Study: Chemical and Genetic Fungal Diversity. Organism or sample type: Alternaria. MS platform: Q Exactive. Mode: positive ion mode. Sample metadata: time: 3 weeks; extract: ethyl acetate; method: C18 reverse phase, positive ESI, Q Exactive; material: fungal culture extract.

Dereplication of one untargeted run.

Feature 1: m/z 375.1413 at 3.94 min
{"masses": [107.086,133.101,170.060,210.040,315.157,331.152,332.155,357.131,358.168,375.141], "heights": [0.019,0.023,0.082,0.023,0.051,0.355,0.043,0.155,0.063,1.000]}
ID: C18H24NaO7+; most likely C18H24O7 as [M+Na]+. No structure assigned. Confidence 0.96.
Peak formulas, by exact mass: m/z 107.086 C8H11+; m/z 331.152 C17H24NaO5+; m/z 357.131 C18H22NaO6+; m/z 375.141 C18H24NaO7+ precursor

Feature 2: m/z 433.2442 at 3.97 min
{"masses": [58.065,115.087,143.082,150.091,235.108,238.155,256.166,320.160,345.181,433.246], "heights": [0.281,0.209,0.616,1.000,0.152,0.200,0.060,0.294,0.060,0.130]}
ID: C22H33N4O5+; most likely C22H32N4O5 as [M+H]+. No structure assigned. Confidence 0.99.
Possible structures for C22H32N4O5 [M+H]+ (probability): CC(C)CC1NC(=O)C(C)N(C)C(=O)CNC(=O)C(C(O)c2ccccc2)N(C)C1=O, p=0.06; CC(C)CC1NC(=O)C(C)N(C)C(=O)CNC(=O)C(Cc2ccc(O)cc2)N(C)C1=O (in silico), p=0.04; none of these, p=0.90
Peak formulas, by exact mass: m/z 58.065 C3H8N+; m/z 115.087 C5H11N2O+; m/z 143.082 C6H11N2O2+; m/z 150.091 C9H12NO+; m/z 235.108 C12H15N2O3+; m/z 238.155 C12H20N3O2+; m/z 256.166 C12H22N3O3+; m/z 320.160 C16H22N3O4+; m/z 345.181 C19H25N2O4+; m/z 433.246 C22H33N4O5+ precursor

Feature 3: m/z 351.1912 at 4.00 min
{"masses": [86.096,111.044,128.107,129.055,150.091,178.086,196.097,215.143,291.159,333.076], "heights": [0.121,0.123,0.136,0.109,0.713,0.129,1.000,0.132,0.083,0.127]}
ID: C18H27N2O5+; most likely C18H26N2O5 as [M+H]+. No structure assigned. Class: Carboxylic acids and derivatives. Confidence 0.99.
Peak formulas, by exact mass: m/z 86.096 C5H12N+; m/z 111.044 C6H7O2+; m/z 128.107 C7H14NO+; m/z 129.055 C6H9O3+; m/z 150.091 C9H12NO+; m/z 178.086 C10H12NO2+; m/z 196.097 C10H14NO3+; m/z 215.143 C15H19O+; m/z 291.159 C17H23O4+

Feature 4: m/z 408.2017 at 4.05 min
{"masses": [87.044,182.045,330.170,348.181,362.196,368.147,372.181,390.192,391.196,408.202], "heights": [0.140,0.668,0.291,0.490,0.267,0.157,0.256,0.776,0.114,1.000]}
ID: C21H30NO7+; most likely C21H29NO7 as [M+H]+. No structure assigned. Confidence 0.94.
Possible structures for C21H29NO7 [M+H]+ (probability): CC(=O)OCCNc1cc(C2C(C)C(O)C(O)C3CCCCC32)oc(=O)c1C=O (in silico), p=0.14; none of these, p=0.86
Peak formulas, by exact mass: m/z 87.044 C4H7O2+; m/z 182.045 C8H8NO4+; m/z 330.170 C19H24NO4+; m/z 348.181 C19H26NO5+; m/z 362.196 C20H28NO5+; m/z 372.181 C21H26NO5+; m/z 390.192 C21H28NO6+; m/z 408.202 C21H30NO7+ precursor

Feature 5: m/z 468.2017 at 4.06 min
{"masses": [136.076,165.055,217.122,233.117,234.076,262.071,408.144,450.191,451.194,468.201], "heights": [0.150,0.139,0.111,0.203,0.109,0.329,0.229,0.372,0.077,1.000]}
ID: Ion formula C26H30NO7+; adduct and structure open. Confidence 0.91.
Peak formulas, by exact mass: m/z 136.076 C8H10NO+; m/z 165.055 C9H9O3+; m/z 217.122 C14H17O2+; m/z 233.117 C14H17O3+; m/z 234.076 C12H12NO4+; m/z 262.071 C13H12NO5+; m/z 408.144 C23H22NO6+; m/z 450.191 C26H28NO6+; m/z 468.201 C26H30NO7+ precursor

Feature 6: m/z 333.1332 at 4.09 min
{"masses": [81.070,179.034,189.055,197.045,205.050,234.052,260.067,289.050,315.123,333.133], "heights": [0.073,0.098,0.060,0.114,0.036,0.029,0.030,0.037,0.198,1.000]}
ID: C18H21O6+; most likely C18H20O6 as [M+H]+. No structure assigned. Confidence 0.77.
Peak formulas, by exact mass: m/z 81.070 C6H9+; m/z 179.034 C9H7O4+; m/z 189.055 C11H9O3+; m/z 197.045 C9H9O5+; m/z 205.050 C11H9O4+; m/z 234.052 C12H10O5+•; m/z 260.067 C14H12O5+•; m/z 315.123 C18H19O5+; m/z 333.133 C18H21O6+ precursor

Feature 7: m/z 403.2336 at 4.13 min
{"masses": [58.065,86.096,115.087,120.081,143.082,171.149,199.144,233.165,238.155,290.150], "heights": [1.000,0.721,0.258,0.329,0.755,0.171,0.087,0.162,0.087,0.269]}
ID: C21H31N4O4+; most likely C21H30N4O4 as [M+H]+. No structure assigned. Confidence 1.00.
Peak formulas, by exact mass: m/z 58.065 C3H8N+; m/z 86.096 C5H12N+; m/z 115.087 C5H11N2O+; m/z 120.081 C8H10N+; m/z 143.082 C6H11N2O2+; m/z 171.149 C9H19N2O+; m/z 199.144 C10H19N2O2+; m/z 233.165 C14H21N2O+; m/z 238.155 C12H20N3O2+; m/z 290.150 C15H20N3O3+

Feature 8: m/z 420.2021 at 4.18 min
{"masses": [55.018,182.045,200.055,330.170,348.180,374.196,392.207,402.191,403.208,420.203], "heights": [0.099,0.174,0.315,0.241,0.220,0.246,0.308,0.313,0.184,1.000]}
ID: C22H30NO7+; most likely C22H29NO7 as [M+H]+. No structure assigned. Confidence 0.85.
Peak formulas, by exact mass: m/z 55.018 C3H3O+; m/z 182.045 C8H8NO4+; m/z 200.055 C8H10NO5+; m/z 330.170 C19H24NO4+; m/z 348.180 C19H26NO5+; m/z 374.196 C21H28NO5+; m/z 392.207 C21H30NO6+; m/z 402.191 C22H28NO6+; m/z 420.203 C22H30NO7+ precursor

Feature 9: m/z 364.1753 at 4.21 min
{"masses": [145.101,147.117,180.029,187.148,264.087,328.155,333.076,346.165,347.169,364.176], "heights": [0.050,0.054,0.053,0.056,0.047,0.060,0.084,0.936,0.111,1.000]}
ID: Ion formula probably C19H26NO6+. Another ion of the same compound would help confirm this. Confidence 0.89.
Peak formulas, by exact mass: m/z 145.101 C11H13+; m/z 180.029 C8H6NO4+; m/z 187.148 C14H19+; m/z 264.087 C13H14NO5+; m/z 328.155 C19H22NO4+; m/z 346.165 C19H24NO5+; m/z 364.176 C19H26NO6+ precursor

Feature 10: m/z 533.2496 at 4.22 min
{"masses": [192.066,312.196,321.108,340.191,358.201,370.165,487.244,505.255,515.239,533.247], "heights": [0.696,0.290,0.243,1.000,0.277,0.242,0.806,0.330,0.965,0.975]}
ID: C27H37N2O9+; most likely C27H36N2O9 as [M+H]+. No structure assigned. Confidence 0.79.
Peak formulas, by exact mass: m/z 192.066 C10H10NO3+; m/z 312.196 C20H26NO2+; m/z 321.108 C15H17N2O6+; m/z 340.191 C21H26NO3+; m/z 358.201 C21H28NO4+; m/z 370.165 C21H24NO5+; m/z 487.244 C26H35N2O7+; m/z 505.255 C26H37N2O8+; m/z 515.239 C27H35N2O8+; m/z 533.247 C27H37N2O9+ precursor

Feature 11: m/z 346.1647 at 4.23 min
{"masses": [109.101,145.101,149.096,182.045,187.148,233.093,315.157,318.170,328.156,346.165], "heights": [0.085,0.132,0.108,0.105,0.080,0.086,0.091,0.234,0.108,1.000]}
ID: Ion formula C19H24NO5+; adduct and structure open. Confidence 0.97.
Peak formulas, by exact mass: m/z 109.101 C8H13+; m/z 145.101 C11H13+; m/z 149.096 C10H13O+; m/z 182.045 C8H8NO4+; m/z 187.148 C14H19+; m/z 318.170 C18H24NO4+; m/z 346.165 C19H24NO5+ precursor

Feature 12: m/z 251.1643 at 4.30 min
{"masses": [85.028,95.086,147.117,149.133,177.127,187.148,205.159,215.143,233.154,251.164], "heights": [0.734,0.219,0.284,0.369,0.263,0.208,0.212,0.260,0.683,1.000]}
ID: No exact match. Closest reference: 1-methyl-4-(6-methylhept-5-en-2-yl)-2,3-dioxabicyclo[2.2.2]oct-5-ene, CC(C)=CCCC(C)C12C=CC(C)(CC1)OO2 ([M+H]+ 237.1849), shifted by +13.9793 (+O -H2). Ion C15H23O3+, neutral C15H22O3. The scaffold is a hypothesis.
Peak formulas, by exact mass: m/z 85.028 C4H5O2+; m/z 95.086 C7H11+; m/z 149.133 C11H17+; m/z 205.159 C14H21O+; m/z 215.143 C15H19O+; m/z 233.154 C15H21O2+; m/z 251.164 C15H23O3+ precursor

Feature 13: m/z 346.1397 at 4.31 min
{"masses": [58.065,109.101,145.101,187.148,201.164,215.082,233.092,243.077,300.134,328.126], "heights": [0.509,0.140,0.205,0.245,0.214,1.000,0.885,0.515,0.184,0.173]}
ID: Ion formula probably C17H20N3O5+. Confidence 0.77.
Peak formulas, by exact mass: m/z 58.065 C3H8N+; m/z 109.101 C8H13+; m/z 145.101 C11H13+; m/z 187.148 C14H19+; m/z 215.082 C12H11N2O2+; m/z 233.092 C12H13N2O3+; m/z 243.077 C13H11N2O3+; m/z 300.134 C16H18N3O3+

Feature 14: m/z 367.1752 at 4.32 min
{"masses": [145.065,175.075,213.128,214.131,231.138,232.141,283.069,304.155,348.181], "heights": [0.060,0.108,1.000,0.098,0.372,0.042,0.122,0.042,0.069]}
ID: C19H27O7+; most likely C19H26O7 as [M+H]+. No structure assigned. Confidence 0.98.
Peak formulas, by exact mass: m/z 145.065 C10H9O+; m/z 175.075 C11H11O2+; m/z 213.128 C15H17O+; m/z 231.138 C15H19O2+

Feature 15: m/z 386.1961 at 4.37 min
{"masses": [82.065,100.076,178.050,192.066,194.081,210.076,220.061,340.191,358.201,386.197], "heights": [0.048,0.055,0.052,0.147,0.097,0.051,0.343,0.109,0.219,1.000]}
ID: Ion formula C22H28NO5+; adduct and structure open. Confidence 0.99.
Peak formulas, by exact mass: m/z 82.065 C5H8N+; m/z 100.076 C5H10NO+; m/z 178.050 C9H8NO3+; m/z 192.066 C10H10NO3+; m/z 194.081 C10H12NO3+; m/z 210.076 C10H12NO4+; m/z 220.061 C11H10NO4+; m/z 340.191 C21H26NO3+; m/z 358.201 C21H28NO4+; m/z 386.197 C22H28NO5+ precursor

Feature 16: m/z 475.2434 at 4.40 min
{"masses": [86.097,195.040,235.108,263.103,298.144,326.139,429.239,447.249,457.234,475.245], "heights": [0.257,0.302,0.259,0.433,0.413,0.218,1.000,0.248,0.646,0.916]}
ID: C25H35N2O7+; most likely C25H34N2O7 as [M+H]+. No structure assigned. Confidence 0.77.
Peak formulas, by exact mass: m/z 86.097 C5H12N+; m/z 195.040 C8H7N2O4+; m/z 235.108 C12H15N2O3+; m/z 263.103 C13H15N2O4+; m/z 298.144 C18H20NO3+; m/z 326.139 C19H20NO4+; m/z 429.239 C24H33N2O5+; m/z 447.249 C24H35N2O6+; m/z 457.234 C25H33N2O6+; m/z 475.245 C25H35N2O7+ precursor

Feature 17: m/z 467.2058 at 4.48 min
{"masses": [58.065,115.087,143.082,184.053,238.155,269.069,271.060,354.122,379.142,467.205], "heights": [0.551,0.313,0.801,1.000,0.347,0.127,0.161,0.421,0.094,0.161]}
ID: C22H32ClN4O5+; most likely C22H31ClN4O5 as [M+H]+. No structure assigned. Confidence 0.97.
Peak formulas, by exact mass: m/z 58.065 C3H8N+; m/z 115.087 C5H11N2O+; m/z 143.082 C6H11N2O2+; m/z 184.053 C9H11ClNO+; m/z 238.155 C12H20N3O2+; m/z 269.069 C12H14ClN2O3+; m/z 271.060 C10H12ClN4O3+; m/z 354.122 C16H21ClN3O4+; m/z 379.142 C19H24ClN2O4+; m/z 467.205 C22H32ClN4O5+ precursor

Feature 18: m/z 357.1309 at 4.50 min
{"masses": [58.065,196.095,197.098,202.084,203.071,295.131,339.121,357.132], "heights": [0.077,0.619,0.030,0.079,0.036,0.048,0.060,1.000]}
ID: C18H22NaO6+; most likely C18H22O6 as [M+Na]+. No structure assigned. Confidence 0.95.
Possible structures for C18H22O6 [M+Na]+ (probability): CC1CCCC(=O)CCC(O)C=Cc2cc(O)cc(O)c2C(=O)O1, p=0.06; 6'-hydroxypestalotiopsone C, CC(O)CCCCCc1cc(=O)c2c(CC(=O)O)cc(O)cc2o1, p=0.04; none of these, p=0.90
Peak formulas, by exact mass: m/z 203.071 C12H11O3+; m/z 295.131 C17H20NaO3+; m/z 339.121 C18H20NaO5+; m/z 357.132 C18H22NaO6+ precursor

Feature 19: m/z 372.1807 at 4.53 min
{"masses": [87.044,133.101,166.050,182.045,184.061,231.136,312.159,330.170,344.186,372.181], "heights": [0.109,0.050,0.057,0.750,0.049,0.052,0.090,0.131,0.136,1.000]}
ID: Ion formula C21H26NO5+; adduct and structure open. Confidence 1.00.
Peak formulas, by exact mass: m/z 87.044 C4H7O2+; m/z 166.050 C8H8NO3+; m/z 182.045 C8H8NO4+; m/z 184.061 C8H10NO4+; m/z 312.159 C19H22NO3+; m/z 330.170 C19H24NO4+; m/z 344.186 C20H26NO4+; m/z 372.181 C21H26NO5+ precursor

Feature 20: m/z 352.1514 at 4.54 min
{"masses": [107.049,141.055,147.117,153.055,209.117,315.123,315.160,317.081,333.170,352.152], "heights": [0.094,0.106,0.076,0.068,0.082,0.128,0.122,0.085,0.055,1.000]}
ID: C19H23NNaO4+; most likely C19H23NO4 as [M+Na]+. No structure assigned. Confidence 0.91.
Peak formulas, by exact mass: m/z 107.049 C7H7O+; m/z 141.055 C7H9O3+; m/z 153.055 C8H9O3+; m/z 209.117 C12H17O3+; m/z 315.160 C19H23O4+; m/z 352.152 C19H23NNaO4+ precursor

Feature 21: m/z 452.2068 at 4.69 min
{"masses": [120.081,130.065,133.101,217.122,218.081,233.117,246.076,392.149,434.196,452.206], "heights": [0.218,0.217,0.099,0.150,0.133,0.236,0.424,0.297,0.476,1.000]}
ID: Ion formula C26H30NO6+; adduct and structure open. Confidence 0.97.
Peak formulas, by exact mass: m/z 120.081 C8H10N+; m/z 130.065 C9H8N+; m/z 217.122 C14H17O2+; m/z 218.081 C12H12NO3+; m/z 233.117 C14H17O3+; m/z 246.076 C13H12NO4+; m/z 392.149 C23H22NO5+; m/z 434.196 C26H28NO5+; m/z 452.206 C26H30NO6+ precursor

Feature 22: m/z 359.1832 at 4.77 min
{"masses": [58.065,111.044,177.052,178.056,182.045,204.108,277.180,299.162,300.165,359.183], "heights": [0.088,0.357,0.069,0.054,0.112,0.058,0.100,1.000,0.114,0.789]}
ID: C19H28NaO5+; most likely C19H28O5 as [M+Na]+. No structure assigned. Confidence 0.94.
Possible structures for C19H28O5 [M+Na]+ (probability): C=C(C)C1CCC(C)C(=O)C1C(CCC=CC(=O)OC)OC(C)=O, p=0.17; none of these, p=0.83
Peak formulas, by exact mass: m/z 111.044 C6H7O2+; m/z 177.052 C8H10NaO3+; m/z 277.180 C17H25O3+; m/z 299.162 C17H24NaO3+; m/z 359.183 C19H28NaO5+ precursor

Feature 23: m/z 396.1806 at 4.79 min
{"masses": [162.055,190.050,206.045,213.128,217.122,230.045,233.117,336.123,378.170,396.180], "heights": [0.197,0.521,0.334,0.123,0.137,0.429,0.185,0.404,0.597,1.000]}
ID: C23H26NO5+; most likely C23H25NO5 as [M+H]+. No structure assigned. Confidence 0.78.
Peak formulas, by exact mass: m/z 162.055 C9H8NO2+; m/z 190.050 C10H8NO3+; m/z 206.045 C10H8NO4+; m/z 213.128 C15H17O+; m/z 217.122 C14H17O2+; m/z 230.045 C12H8NO4+; m/z 233.117 C14H17O3+; m/z 336.123 C20H18NO4+; m/z 378.170 C23H24NO4+; m/z 396.180 C23H26NO5+ precursor

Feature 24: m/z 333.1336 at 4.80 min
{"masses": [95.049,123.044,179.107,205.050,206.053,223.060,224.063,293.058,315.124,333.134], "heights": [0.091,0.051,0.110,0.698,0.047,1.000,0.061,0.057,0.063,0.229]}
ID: Ion formula C18H21O6+; adduct and structure open. Confidence 0.96.
Peak formulas, by exact mass: m/z 95.049 C6H7O+; m/z 123.044 C7H7O2+; m/z 179.107 C11H15O2+; m/z 205.050 C11H9O4+; m/z 223.060 C11H11O5+; m/z 315.124 C18H19O5+; m/z 333.134 C18H21O6+ precursor

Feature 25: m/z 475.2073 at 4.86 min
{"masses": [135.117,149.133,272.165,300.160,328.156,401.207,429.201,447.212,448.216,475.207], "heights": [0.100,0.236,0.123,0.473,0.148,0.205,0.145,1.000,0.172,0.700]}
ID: C24H31N2O8+; most likely C24H30N2O8 as [M+H]+. No structure assigned. Confidence 0.83.
Peak formulas, by exact mass: m/z 135.117 C10H15+; m/z 149.133 C11H17+; m/z 272.165 C17H22NO2+; m/z 300.160 C18H22NO3+; m/z 401.207 C22H29N2O5+; m/z 429.201 C23H29N2O6+; m/z 447.212 C23H31N2O7+; m/z 475.207 C24H31N2O8+ precursor

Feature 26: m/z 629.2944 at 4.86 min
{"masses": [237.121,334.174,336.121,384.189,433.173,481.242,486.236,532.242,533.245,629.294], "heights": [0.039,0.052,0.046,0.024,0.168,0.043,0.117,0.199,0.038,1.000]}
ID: C33H42N4NaO7+; most likely C33H42N4O7 as [M+Na]+. No structure assigned. Class: Carboxylic acids and derivatives. Confidence 0.99.
Peak formulas, by exact mass: m/z 237.121 C10H18N2NaO3+; m/z 334.174 C15H25N3NaO4+; m/z 336.121 C18H19NNaO4+; m/z 384.189 C19H27N3NaO4+; m/z 481.242 C24H34N4NaO5+; m/z 486.236 C27H33N3NaO4+; m/z 532.242 C28H35N3NaO6+; m/z 629.294 C33H42N4NaO7+ precursor

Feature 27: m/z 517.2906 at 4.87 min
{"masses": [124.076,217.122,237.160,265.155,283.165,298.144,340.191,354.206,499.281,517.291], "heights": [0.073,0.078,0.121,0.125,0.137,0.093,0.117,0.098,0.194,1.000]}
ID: C28H41N2O7+; most likely C28H40N2O7 as [M+H]+. No structure assigned. Confidence 0.79.
Peak formulas, by exact mass: m/z 124.076 C7H10NO+; m/z 217.122 C14H17O2+; m/z 237.160 C13H21N2O2+; m/z 265.155 C14H21N2O3+; m/z 283.165 C14H23N2O4+; m/z 298.144 C18H20NO3+; m/z 340.191 C21H26NO3+; m/z 354.206 C22H28NO3+; m/z 499.281 C28H39N2O6+; m/z 517.291 C28H41N2O7+ precursor

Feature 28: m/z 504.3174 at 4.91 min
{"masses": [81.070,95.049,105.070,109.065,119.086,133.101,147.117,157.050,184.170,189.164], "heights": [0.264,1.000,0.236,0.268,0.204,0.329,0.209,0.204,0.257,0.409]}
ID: Ion formula C25H46NO9+; adduct and structure open. Another ion of the same compound would help confirm this. Confidence 0.96.
Peak formulas, by exact mass: m/z 81.070 C6H9+; m/z 95.049 C6H7O+; m/z 105.070 C8H9+; m/z 109.065 C7H9O+; m/z 119.086 C9H11+; m/z 157.050 C7H9O4+; m/z 184.170 C11H22NO+; m/z 189.164 C14H21+

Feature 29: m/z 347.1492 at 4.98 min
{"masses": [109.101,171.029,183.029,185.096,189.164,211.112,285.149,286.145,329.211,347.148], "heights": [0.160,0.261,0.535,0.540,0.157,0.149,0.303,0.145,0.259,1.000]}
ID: Ion formula C19H23O6+; adduct and structure open. Confidence 0.92.
Peak formulas, by exact mass: m/z 109.101 C8H13+; m/z 171.029 C7H7O5+; m/z 183.029 C8H7O5+; m/z 185.096 C13H13O+; m/z 211.112 C15H15O+; m/z 285.149 C18H21O3+; m/z 347.148 C19H23O6+ precursor

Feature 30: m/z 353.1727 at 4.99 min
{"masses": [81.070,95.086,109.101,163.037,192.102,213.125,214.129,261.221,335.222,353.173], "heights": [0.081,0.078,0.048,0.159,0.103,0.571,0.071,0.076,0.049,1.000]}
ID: C20H26NaO4+; most likely C20H26O4 as [M+Na]+. No structure assigned. Confidence 0.94.
Peak formulas, by exact mass: m/z 81.070 C6H9+; m/z 95.086 C7H11+; m/z 109.101 C8H13+; m/z 163.037 C7H8NaO3+; m/z 213.125 C13H18NaO+; m/z 353.173 C20H26NaO4+ precursor
